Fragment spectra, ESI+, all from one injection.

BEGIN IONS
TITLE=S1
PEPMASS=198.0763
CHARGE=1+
53.9392 37
55.0180 116 C3H3O+
70.0651 511 C4H8N+
114.0548 156 C5H8NO2+ (loss of C4H4O2)
116.0706 83 C5H10NO2+ (loss of C4H2O2)
124.0757 193 C7H10NO+ (loss of C2H2O3)
126.9554 30
152.0705 77 C8H10NO2+ (loss of CH2O2)
170.0812 262 C8H12NO3+ (loss of CO)
198.0760 999 C9H12NO4+ precursor
END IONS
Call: Ion formula C9H12NO4+; adduct and structure open. Likely class: Carboxylic acids and derivatives. (p = 1.00). RT 156 s.

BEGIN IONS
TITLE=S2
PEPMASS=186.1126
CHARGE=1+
69.0699 751 C5H9+
72.0443 110 C3H6NO+
84.0442 124 C4H6NO+
99.0552 144
100.0393 999 C4H6NO2+ (loss of C5H10O)
101.0232 345 C4H5O3+ (loss of C5H11N)
118.0497 124 C4H8NO3+ (loss of C5H8)
130.0504 177 C5H8NO3+ (loss of C4H8)
168.1018 173 C9H14NO2+ (loss of H2O)
186.1123 915 C9H16NO3+ precursor
END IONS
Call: Ion formula C9H16NO3+; adduct and structure open. (p = 0.99). RT 156 s.

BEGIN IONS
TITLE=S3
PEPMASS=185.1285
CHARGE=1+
69.0699 394 C5H9+
72.0442 154 C3H6NO+
86.0964 184 C5H12N+ (loss of C4H5NO2)
99.0552 810 C4H7N2O+ (loss of C5H10O)
114.0912 80 C6H12NO+ (loss of C3H5NO)
116.9718 225
117.9796 270
143.1179 425 C7H15N2O+ (loss of C2H2O)
167.1178 86 C9H15N2O+ (loss of H2O)
185.1282 999 C9H17N2O2+ precursor
END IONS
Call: Ion formula C9H17N2O2+; adduct and structure open. (p = 0.99). RT 156 s.

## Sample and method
Organism or sample type: Mus musculus
MS platform: Q Exactive
This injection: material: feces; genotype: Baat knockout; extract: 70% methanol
Study: BAAT knockout mouse metabolome
Keywords: Mouse, bile acid, BAAT
Accession: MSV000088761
